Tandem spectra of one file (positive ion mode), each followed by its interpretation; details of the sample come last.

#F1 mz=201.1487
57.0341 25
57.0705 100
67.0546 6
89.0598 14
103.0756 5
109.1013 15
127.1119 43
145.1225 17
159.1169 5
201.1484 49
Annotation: The ion is C11H21O3+. (p = 1.00). RT 4.5 min.
Fragment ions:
- 57.0341 C3H5O+
- 57.0705 C4H9+
- 67.0546 C5H7+
- 103.0756 C5H11O2+ (loss of C6H10O)
- 109.1013 C8H13+ (loss of C3H8O3)
- 127.1119 C8H15O+ (loss of C3H6O2)
- 145.1225 C8H17O2+ (loss of C3H4O)
- 201.1484 C11H21O3+ precursor

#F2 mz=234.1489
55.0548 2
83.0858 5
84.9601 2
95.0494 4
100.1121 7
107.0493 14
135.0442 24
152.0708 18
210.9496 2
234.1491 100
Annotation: The ion is C14H20NO2+. (p = 1.00). RT 4.5 min.
Fragment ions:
- 55.0548 C4H7+
- 83.0858 C6H11+
- 95.0494 C6H7O+
- 100.1121 C6H14N+
- 107.0493 C7H7O+
- 135.0442 C8H7O2+ (loss of C6H13N)
- 152.0708 C8H10NO2+ (loss of C6H10)
- 234.1491 C14H20NO2+ precursor

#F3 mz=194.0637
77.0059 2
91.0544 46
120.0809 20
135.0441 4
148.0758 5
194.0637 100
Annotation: The ion is C10H12NOS+. (p = 0.98). RT 4.4 min.
Fragment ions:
- 91.0544 C7H7+
- 120.0809 C8H10N+ (loss of C2H2OS)
- 148.0758 C9H10NO+ (loss of CH2S)
- 194.0637 C10H12NOS+ precursor

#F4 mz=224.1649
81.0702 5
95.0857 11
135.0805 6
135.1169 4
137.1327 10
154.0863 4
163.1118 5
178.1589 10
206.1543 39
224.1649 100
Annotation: C13H22NO2+; most likely C13H21NO2 as [M+H]+. No structure assigned. (p = 0.82). RT 4.4 min.
Fragment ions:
- 81.0702 C6H9+
- 95.0857 C7H11+
- 135.0805 C9H11O+ (loss of C4H11NO)
- 135.1169 C10H15+ (loss of C3H7NO2)
- 137.1327 C10H17+ (loss of C3H5NO2)
- 154.0863 C8H12NO2+ (loss of C5H10)
- 163.1118 C11H15O+ (loss of C2H7NO)
- 178.1589 C12H20N+ (loss of CH2O2)
- 206.1543 C13H20NO+ (loss of H2O)
- 224.1649 C13H22NO2+ precursor

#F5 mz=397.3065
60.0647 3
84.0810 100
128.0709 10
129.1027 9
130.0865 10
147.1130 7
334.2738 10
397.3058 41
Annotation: C22H41N2O4+; most likely C22H40N2O4 as [M+H]+. No structure assigned. Class: Carboxylic acids and derivatives. (p = 0.89). RT 4.9 min.
Fragment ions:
- 84.0810 C5H10N+
- 128.0709 C6H10NO2+
- 129.1027 C6H13N2O+
- 130.0865 C6H12NO2+
- 147.1130 C6H15N2O2+
- 334.2738 C21H36NO2+ (loss of CH5NO2)
- 397.3058 C22H41N2O4+ precursor

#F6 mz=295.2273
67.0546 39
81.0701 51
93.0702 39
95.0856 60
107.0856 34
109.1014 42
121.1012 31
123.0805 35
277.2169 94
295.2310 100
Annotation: C18H30O3, [M+H]+: FA 18:3;O or an isomer (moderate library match). The places of the oxygens and of any double bond are not determined. (fatty acid). RT 4.4 min.
Fragment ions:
- 67.0546 C5H7+
- 81.0701 C6H9+
- 93.0702 C7H9+
- 95.0856 C7H11+
- 107.0856 C8H11+
- 109.1014 C8H13+
- 121.1012 C9H13+
- 123.0805 C8H11O+
- 277.2169 C18H29O2+ (loss of H2O)

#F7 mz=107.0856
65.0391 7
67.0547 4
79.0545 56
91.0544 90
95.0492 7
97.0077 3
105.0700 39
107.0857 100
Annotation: The ion is C8H11+. (p = 1.00). RT 4.8 min.
Fragment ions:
- 65.0391 C5H5+ (loss of C3H6)
- 79.0545 C6H7+ (loss of C2H4)
- 91.0544 C7H7+ (loss of CH4)
- 107.0857 C8H11+ precursor

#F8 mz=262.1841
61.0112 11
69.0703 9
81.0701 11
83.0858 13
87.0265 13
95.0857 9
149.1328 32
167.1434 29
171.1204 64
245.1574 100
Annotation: Tentative composition C13H28NO2S+. This ion alone may not settle the call. (p = 0.64). RT 4.4 min.
Fragment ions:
- 61.0112 C2H5S+
- 69.0703 C5H9+
- 81.0701 C6H9+
- 83.0858 C6H11+
- 87.0265 C4H7S+
- 95.0857 C7H11+
- 149.1328 C11H17+
- 167.1434 C11H19O+ (loss of C2H9NOS)
- 171.1204 C10H19S+ (loss of C3H9NO2)
- 245.1574 C13H25O2S+ (loss of NH3)

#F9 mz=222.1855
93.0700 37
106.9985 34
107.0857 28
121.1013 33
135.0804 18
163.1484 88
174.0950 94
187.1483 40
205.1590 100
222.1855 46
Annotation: The ion is C14H24NO+. (p = 0.98). RT 4.7 min.
Fragment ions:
- 93.0700 C7H9+
- 107.0857 C8H11+
- 121.1013 C9H13+
- 135.0804 C9H11O+ (loss of C5H13N)
- 163.1484 C12H19+ (loss of C2H5NO)
- 187.1483 C14H19+ (loss of H2O + NH3)
- 205.1590 C14H21O+ (loss of NH3)
- 222.1855 C14H24NO+ precursor

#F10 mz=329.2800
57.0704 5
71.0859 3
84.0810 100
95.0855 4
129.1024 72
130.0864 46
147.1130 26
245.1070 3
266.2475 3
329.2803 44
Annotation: Neutral formula C18H36N2O3 ([M+H]+); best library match Lys-C12:0, SMILES CCCCCCCCCCCC(=O)NC(CCCCN)C(=O)O. Chain isomers are possible. Class: Organic acids and derivatives / Carboxylic acids and derivatives. RT 4.8 min.
Fragment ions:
- 57.0704 C4H9+
- 71.0859 C5H11+
- 84.0810 C5H10N+
- 95.0855 C7H11+
- 129.1024 C6H13N2O+
- 130.0864 C6H12NO2+
- 147.1130 C6H15N2O2+
- 266.2475 C17H32NO+ (loss of CH5NO2)
- 329.2803 C18H37N2O3+ precursor

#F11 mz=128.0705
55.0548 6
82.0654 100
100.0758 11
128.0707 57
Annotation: The ion is C6H10NO2+. (p = 1.00). RT 4.6 min.
Fragment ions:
- 55.0548 C4H7+ (loss of C2H3NO2)
- 82.0654 C5H8N+ (loss of CH2O2)
- 100.0758 C5H10NO+ (loss of CO)
- 128.0707 C6H10NO2+ precursor

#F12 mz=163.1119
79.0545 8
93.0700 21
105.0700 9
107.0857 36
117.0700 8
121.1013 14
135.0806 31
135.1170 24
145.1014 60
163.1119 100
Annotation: The ion is C11H15O+. (p = 1.00). RT 4.6 min.
Fragment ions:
- 79.0545 C6H7+ (loss of C5H8O)
- 93.0700 C7H9+ (loss of C4H6O)
- 105.0700 C8H9+ (loss of C3H6O)
- 107.0857 C8H11+ (loss of C3H4O)
- 117.0700 C9H9+ (loss of C2H6O)
- 121.1013 C9H13+ (loss of C2H2O)
- 135.0806 C9H11O+ (loss of C2H4)
- 135.1170 C10H15+ (loss of CO)
- 145.1014 C11H13+ (loss of H2O)
- 163.1119 C11H15O+ precursor

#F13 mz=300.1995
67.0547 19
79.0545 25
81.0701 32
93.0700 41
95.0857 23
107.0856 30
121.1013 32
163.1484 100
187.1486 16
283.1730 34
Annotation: The ion is C16H30NO2S+. (p = 0.93). RT 4.9 min.
Fragment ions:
- 67.0547 C5H7+
- 79.0545 C6H7+
- 81.0701 C6H9+
- 93.0700 C7H9+
- 95.0857 C7H11+
- 107.0856 C8H11+
- 121.1013 C9H13+
- 163.1484 C12H19+
- 187.1486 C14H19+
- 283.1730 C16H27O2S+ (loss of NH3)

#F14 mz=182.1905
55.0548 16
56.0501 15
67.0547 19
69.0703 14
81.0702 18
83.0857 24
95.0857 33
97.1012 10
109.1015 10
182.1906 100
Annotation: The ion is C12H24N+. (p = 0.99). RT 4.7 min.
Fragment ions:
- 55.0548 C4H7+
- 56.0501 C3H6N+
- 67.0547 C5H7+
- 69.0703 C5H9+
- 81.0702 C6H9+
- 83.0857 C6H11+ (loss of C6H13N)
- 95.0857 C7H11+ (loss of C5H13N)
- 97.1012 C7H13+ (loss of C5H11N)
- 109.1015 C8H13+ (loss of C4H11N)
- 182.1906 C12H24N+ precursor

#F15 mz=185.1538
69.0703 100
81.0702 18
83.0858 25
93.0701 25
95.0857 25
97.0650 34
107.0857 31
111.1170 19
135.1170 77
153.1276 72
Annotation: The ion is C11H21O2+. (p = 1.00). RT 4.9 min.
Fragment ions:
- 69.0703 C5H9+
- 81.0702 C6H9+
- 83.0858 C6H11+
- 93.0701 C7H9+ (loss of C4H12O2)
- 95.0857 C7H11+ (loss of C4H10O2)
- 97.0650 C6H9O+ (loss of C5H12O)
- 107.0857 C8H11+ (loss of C3H10O2)
- 111.1170 C8H15+ (loss of C3H6O2)
- 135.1170 C10H15+ (loss of CH6O2)
- 153.1276 C10H17O+ (loss of CH4O)

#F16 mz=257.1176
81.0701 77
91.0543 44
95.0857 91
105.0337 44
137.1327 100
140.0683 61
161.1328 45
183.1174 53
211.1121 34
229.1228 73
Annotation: The ion is best explained as C16H17O3+. RT 4.6 min.
Fragment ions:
- 81.0701 C6H9+
- 91.0543 C7H7+
- 95.0857 C7H11+
- 105.0337 C7H5O+
- 183.1174 C14H15+ (loss of C2H2O3)
- 211.1121 C15H15O+ (loss of CH2O2)
- 229.1228 C15H17O2+ (loss of CO)

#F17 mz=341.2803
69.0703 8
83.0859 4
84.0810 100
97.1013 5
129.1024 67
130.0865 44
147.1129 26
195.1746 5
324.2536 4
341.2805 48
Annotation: C19H37N2O3+; most likely C19H36N2O3 as [M+H]+. No structure assigned. Class: Carboxylic acids and derivatives. (p = 0.78). RT 4.8 min.
Fragment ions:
- 69.0703 C5H9+
- 83.0859 C6H11+
- 84.0810 C5H10N+
- 97.1013 C7H13+
- 129.1024 C6H13N2O+
- 130.0865 C6H12NO2+
- 147.1129 C6H15N2O2+
- 195.1746 C13H23O+
- 341.2805 C19H37N2O3+ precursor

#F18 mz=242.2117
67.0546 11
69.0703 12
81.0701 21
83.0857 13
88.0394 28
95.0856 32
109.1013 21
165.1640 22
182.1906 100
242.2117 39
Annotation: C14H28NO2+; most likely C14H27NO2 as [M+H]+. No structure assigned. (p = 0.83). RT 4.7 min.
Fragment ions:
- 67.0546 C5H7+
- 69.0703 C5H9+
- 81.0701 C6H9+
- 83.0857 C6H11+
- 88.0394 C3H6NO2+
- 95.0856 C7H11+
- 109.1013 C8H13+
- 165.1640 C12H21+ (loss of C2H7NO2)
- 182.1906 C12H24N+ (loss of C2H4O2)
- 242.2117 C14H28NO2+ precursor

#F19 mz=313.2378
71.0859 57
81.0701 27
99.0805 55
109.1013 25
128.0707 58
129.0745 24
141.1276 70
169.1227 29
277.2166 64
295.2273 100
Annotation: The ion is C18H33O4+. (p = 1.00). RT 4.8 min.
Fragment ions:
- 71.0859 C5H11+
- 81.0701 C6H9+
- 99.0805 C6H11O+
- 109.1013 C8H13+
- 141.1276 C9H17O+
- 169.1227 C10H17O2+
- 277.2166 C18H29O2+ (loss of 2 H2O)
- 295.2273 C18H31O3+ (loss of H2O)

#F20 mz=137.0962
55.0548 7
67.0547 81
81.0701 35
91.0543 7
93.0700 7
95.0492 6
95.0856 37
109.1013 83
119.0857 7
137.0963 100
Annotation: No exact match. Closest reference: FA 9:2 ([M+H]+ 155.1067), shifted by -18.0106 (-H2O). Ion formula C9H13O+. Reads as water lost: an anhydro form, or an in-source dehydration ion of the same compound. Treat the relationship as a lead only. RT 4.9 min.
Fragment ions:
- 55.0548 C4H7+ (loss of C5H6O)
- 67.0547 C5H7+ (loss of C4H6O)
- 81.0701 C6H9+ (loss of C3H4O)
- 91.0543 C7H7+ (loss of C2H6O)
- 93.0700 C7H9+ (loss of C2H4O)
- 95.0492 C6H7O+ (loss of C3H6)
- 95.0856 C7H11+ (loss of C2H2O)
- 109.1013 C8H13+ (loss of CO)
- 119.0857 C9H11+ (loss of H2O)
- 137.0963 C9H13O+ precursor

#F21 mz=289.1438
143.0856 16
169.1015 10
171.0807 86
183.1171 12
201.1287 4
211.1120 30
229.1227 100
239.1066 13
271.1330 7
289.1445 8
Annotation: The ion is C17H21O4+. (p = 0.99). RT 4.8 min.
Fragment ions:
- 143.0856 C11H11+
- 169.1015 C13H13+
- 171.0807 C12H11O+
- 183.1171 C14H15+
- 201.1287 C14H17O+ (loss of C3H4O3)
- 211.1120 C15H15O+ (loss of C2H6O3)
- 229.1227 C15H17O2+ (loss of C2H4O2)
- 239.1066 C16H15O2+ (loss of CH6O2)
- 271.1330 C17H19O3+ (loss of H2O)
- 289.1445 C17H21O4+ precursor

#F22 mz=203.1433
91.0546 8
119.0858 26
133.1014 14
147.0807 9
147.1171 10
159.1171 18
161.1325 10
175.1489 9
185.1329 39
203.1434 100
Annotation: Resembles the [M+H-2H2O]+ spectrum of Dihydrojasmonic Acid (CCCCCC1C(=O)CCC1CC(=O)O, m/z 177.1274); the precursor differs by +C2H2. Ion formula C14H19O+. Likely change: C2H2 more (two carbons and a double bond). The scaffold is a hypothesis. RT 4.4 min.
Fragment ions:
- 91.0546 C7H7+
- 119.0858 C9H11+ (loss of C5H8O)
- 133.1014 C10H13+ (loss of C4H6O)
- 147.0807 C10H11O+ (loss of C4H8)
- 147.1171 C11H15+ (loss of C3H4O)
- 159.1171 C12H15+ (loss of C2H4O)
- 161.1325 C12H17+ (loss of C2H2O)
- 175.1489 C13H19+ (loss of CO)
- 185.1329 C14H17+ (loss of H2O)
- 203.1434 C14H19O+ precursor

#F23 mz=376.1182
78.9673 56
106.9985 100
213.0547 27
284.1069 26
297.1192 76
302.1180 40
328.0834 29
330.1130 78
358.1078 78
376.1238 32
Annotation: The ion is C22H18NO5+. (p = 0.98). RT 4.6 min.
Fragment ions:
- 106.9985 C2H3O5+
- 213.0547 C13H9O3+
- 284.1069 C20H14NO+ (loss of C2H4O4)
- 302.1180 C20H16NO2+ (loss of C2H2O3)
- 330.1130 C21H16NO3+ (loss of CH2O2)
- 358.1078 C22H16NO4+ (loss of H2O)

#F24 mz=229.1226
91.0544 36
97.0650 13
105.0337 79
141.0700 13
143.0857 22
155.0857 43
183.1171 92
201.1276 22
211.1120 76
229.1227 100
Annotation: The ion is C15H17O2+. (p = 1.00). RT 4.5 min.
Fragment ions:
- 91.0544 C7H7+
- 97.0650 C6H9O+
- 105.0337 C7H5O+
- 141.0700 C11H9+ (loss of C4H8O2)
- 143.0857 C11H11+ (loss of C4H6O2)
- 155.0857 C12H11+ (loss of C3H6O2)
- 183.1171 C14H15+ (loss of CH2O2)
- 201.1276 C14H17O+ (loss of CO)
- 211.1120 C15H15O+ (loss of H2O)
- 229.1227 C15H17O2+ precursor

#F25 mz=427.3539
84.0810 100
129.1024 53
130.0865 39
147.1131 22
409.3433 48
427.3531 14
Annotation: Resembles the [M+H]+ spectrum of 3-hydroxytetradecanoyl lysine (CCCCCCCCCCCC(O)CC(=O)NC(CCCCN)C(=O)O, m/z 373.3061); the precursor differs by +C4H6. Formula C24H46N2O4, [M+H]+. RT 4.9 min.
Fragment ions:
- 84.0810 C5H10N+
- 129.1024 C6H13N2O+
- 130.0865 C6H12NO2+
- 147.1131 C6H15N2O2+
- 409.3433 C24H45N2O3+ (loss of H2O)
- 427.3531 C24H47N2O4+ precursor

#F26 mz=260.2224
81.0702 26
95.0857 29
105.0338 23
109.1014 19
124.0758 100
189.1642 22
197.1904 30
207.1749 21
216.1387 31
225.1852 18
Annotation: The ion is C14H30NO3+. (p = 0.99). RT 4.5 min.
Fragment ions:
- 81.0702 C6H9+
- 95.0857 C7H11+
- 109.1014 C8H13+
- 124.0758 C7H10NO+
- 189.1642 C14H21+ (loss of H9NO3)
- 197.1904 C13H25O+ (loss of CH5NO2)
- 207.1749 C14H23O+ (loss of 2 H2O + NH3)
- 225.1852 C14H25O2+ (loss of H2O + NH3)

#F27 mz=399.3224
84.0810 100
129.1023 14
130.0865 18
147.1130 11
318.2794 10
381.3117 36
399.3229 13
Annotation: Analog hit: 3-hydroxytetradecanoyl lysine | CCCCCCCCCCCC(O)CC(=O)NC(CCCCN)C(=O)O | [M+H]+ | delta +26.0157 | +C2H2. That gives C22H42N2O4 ([M+H]+). Probably C2H2 more (two carbons and a double bond); the site is not known. The formula is firmer than the structure. RT 4.7 min.
Fragment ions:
- 84.0810 C5H10N+
- 129.1023 C6H13N2O+
- 130.0865 C6H12NO2+
- 147.1130 C6H15N2O2+
- 318.2794 C21H36NO+ (loss of CH7NO3)
- 381.3117 C22H41N2O3+ (loss of H2O)
- 399.3229 C22H43N2O4+ precursor

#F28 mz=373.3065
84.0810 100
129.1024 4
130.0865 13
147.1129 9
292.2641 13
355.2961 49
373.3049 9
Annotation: C20H41N2O4+; most likely C20H40N2O4 as [M+H]+. No structure assigned. (p = 0.99). RT 4.6 min.
Fragment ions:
- 84.0810 C5H10N+
- 130.0865 C6H12NO2+
- 147.1129 C6H15N2O2+
- 292.2641 C19H34NO+ (loss of CH7NO3)
- 355.2961 C20H39N2O3+ (loss of H2O)
- 373.3049 C20H41N2O4+ precursor

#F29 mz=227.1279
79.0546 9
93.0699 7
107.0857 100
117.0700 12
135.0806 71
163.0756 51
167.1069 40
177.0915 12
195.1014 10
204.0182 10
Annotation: C12H19O4+; most likely C12H18O4 as [M+H]+. No structure assigned. (p = 0.96). RT 4.8 min.
Fragment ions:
- 79.0546 C6H7+
- 93.0699 C7H9+
- 107.0857 C8H11+
- 117.0700 C9H9+
- 135.0806 C9H11O+ (loss of C3H8O3)
- 163.0756 C10H11O2+ (loss of C2H8O2)
- 167.1069 C10H15O2+ (loss of C2H4O2)
- 177.0915 C11H13O2+ (loss of CH6O2)
- 195.1014 C11H15O3+ (loss of CH4O)

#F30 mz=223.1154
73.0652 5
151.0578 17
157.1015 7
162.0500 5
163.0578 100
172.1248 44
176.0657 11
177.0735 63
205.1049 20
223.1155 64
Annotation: The ion is C13H19OS+. Class: Thiophenols. (p = 1.00). RT 4.5 min.
Fragment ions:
- 73.0652 C4H9O+
- 151.0578 C9H11S+ (loss of C4H8O)
- 157.1015 C12H13+ (loss of CH6OS)
- 163.0578 C10H11S+ (loss of C3H8O)
- 172.1248 C13H16+•
- 176.0657 C11H12S+•
- 177.0735 C11H13S+ (loss of C2H6O)
- 205.1049 C13H17S+ (loss of H2O)
- 223.1155 C13H19OS+ precursor

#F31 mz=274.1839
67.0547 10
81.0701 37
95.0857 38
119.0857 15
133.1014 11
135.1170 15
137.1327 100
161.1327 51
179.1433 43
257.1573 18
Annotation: The ion is C14H28NO2S+. (p = 0.96). RT 4.6 min.
Fragment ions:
- 67.0547 C5H7+
- 81.0701 C6H9+
- 95.0857 C7H11+
- 119.0857 C9H11+
- 133.1014 C10H13+
- 135.1170 C10H15+
- 137.1327 C10H17+
- 161.1327 C12H17+
- 179.1433 C12H19O+ (loss of C2H9NOS)
- 257.1573 C14H25O2S+ (loss of NH3)

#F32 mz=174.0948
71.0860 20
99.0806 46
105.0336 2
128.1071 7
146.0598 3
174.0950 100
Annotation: The ion is C8H16NOS+. (p = 0.99). RT 4.8 min.
Fragment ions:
- 71.0860 C5H11+
- 99.0806 C6H11O+ (loss of C2H5NS)
- 128.1071 C7H14NO+ (loss of CH2S)
- 174.0950 C8H16NOS+ precursor

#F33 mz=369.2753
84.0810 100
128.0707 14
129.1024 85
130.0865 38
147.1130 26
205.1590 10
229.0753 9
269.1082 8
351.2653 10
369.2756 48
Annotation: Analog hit: FA 12:2 amide of lysine | [M+H]+ | delta +44.0262 | +C2H4O. That gives C20H36N2O4 ([M+H]+). The formula is firmer than the structure. RT 4.4 min.
Fragment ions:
- 84.0810 C5H10N+
- 128.0707 C6H10NO2+
- 129.1024 C6H13N2O+
- 130.0865 C6H12NO2+
- 147.1130 C6H15N2O2+
- 205.1590 C14H21O+
- 351.2653 C20H35N2O3+ (loss of H2O)
- 369.2756 C20H37N2O4+ precursor

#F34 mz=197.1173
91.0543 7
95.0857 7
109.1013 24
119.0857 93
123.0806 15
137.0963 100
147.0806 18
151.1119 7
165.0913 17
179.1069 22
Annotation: The ion is C11H17O3+. (p = 1.00). RT 4.9 min.
Fragment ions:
- 91.0543 C7H7+
- 95.0857 C7H11+
- 109.1013 C8H13+ (loss of C3H4O3)
- 119.0857 C9H11+ (loss of C2H6O3)
- 123.0806 C8H11O+ (loss of C3H6O2)
- 137.0963 C9H13O+ (loss of C2H4O2)
- 147.0806 C10H11O+ (loss of CH6O2)
- 151.1119 C10H15O+ (loss of CH2O2)
- 165.0913 C10H13O2+ (loss of CH4O)
- 179.1069 C11H15O2+ (loss of H2O)

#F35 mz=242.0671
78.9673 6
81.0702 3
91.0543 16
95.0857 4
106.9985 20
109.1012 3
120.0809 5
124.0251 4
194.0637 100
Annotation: C11H16NOS2+; most likely C11H15NOS2 as [M+H]+. No structure assigned. Class: Benzene and substituted derivatives. (p = 0.97). RT 4.4 min.
Fragment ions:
- 78.9673 CH3S2+
- 91.0543 C7H7+
- 95.0857 C7H11+
- 106.9985 C3H7S2+
- 120.0809 C8H10N+
- 194.0637 C10H12NOS+ (loss of CH4S)
Structure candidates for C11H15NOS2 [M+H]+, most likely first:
- CSSCCNC(=O)Cc1ccccc1 (in silico), p=0.21
- something else, p=0.79

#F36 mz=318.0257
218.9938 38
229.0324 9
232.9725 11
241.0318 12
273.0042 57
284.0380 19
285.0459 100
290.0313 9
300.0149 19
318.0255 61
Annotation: Tentative composition C15H12NO3S2+. (p = 0.66). RT 4.5 min.
Fragment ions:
- 218.9938 C11H7OS2+ (loss of C4H5NO2)
- 229.0324 C13H9O2S+ (loss of C2H3NOS)
- 241.0318 C14H9O2S+ (loss of CH3NOS)
- 273.0042 C14H9O2S2+ (loss of CH3NO)
- 284.0380 C15H10NO3S+ (loss of H2S)
- 285.0459 C15H11NO3S+•
- 290.0313 C14H12NO2S2+ (loss of CO)
- 300.0149 C15H10NO2S2+ (loss of H2O)
- 318.0255 C15H12NO3S2+ precursor

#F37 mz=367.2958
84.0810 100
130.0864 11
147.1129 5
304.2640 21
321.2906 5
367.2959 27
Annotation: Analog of FA 14:1 amide of lysine; mass difference +12.0000, +C. Likely C21H38N2O3, observed as [M+H]+. The scaffold is a hypothesis. RT 4.5 min.
Fragment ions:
- 84.0810 C5H10N+
- 130.0864 C6H12NO2+
- 147.1129 C6H15N2O2+
- 367.2959 C21H39N2O3+ precursor

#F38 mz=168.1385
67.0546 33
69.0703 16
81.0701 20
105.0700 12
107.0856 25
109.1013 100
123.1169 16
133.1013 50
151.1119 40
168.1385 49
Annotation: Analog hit: 3-hydroxy-4-decenoic acid | CCCCCC=CC(O)CC(=O)O | [M+H-H2O]+ | delta -0.9840 | +HN -O. That gives C10H18NO+. Suggests O replaced by NH (such as acid to amide). RT 4.6 min.
Fragment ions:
- 67.0546 C5H7+
- 69.0703 C5H9+ (loss of C5H9NO)
- 81.0701 C6H9+ (loss of C4H9NO)
- 105.0700 C8H9+ (loss of C2H9NO)
- 107.0856 C8H11+ (loss of C2H7NO)
- 109.1013 C8H13+ (loss of C2H5NO)
- 123.1169 C9H15+ (loss of CH3NO)
- 133.1013 C10H13+ (loss of H2O + NH3)
- 151.1119 C10H15O+ (loss of NH3)
- 168.1385 C10H18NO+ precursor

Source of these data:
Study organism: Bacteria
Acquired on: Q Exactive
Study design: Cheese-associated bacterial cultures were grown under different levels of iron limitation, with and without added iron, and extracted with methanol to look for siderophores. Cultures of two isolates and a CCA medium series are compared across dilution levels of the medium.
Sample metadata: strain: JB182; treatment: iron added
Project: Cheese culture extracts 20190516
Keywords: cheese, bacteria, siderophore
Accession: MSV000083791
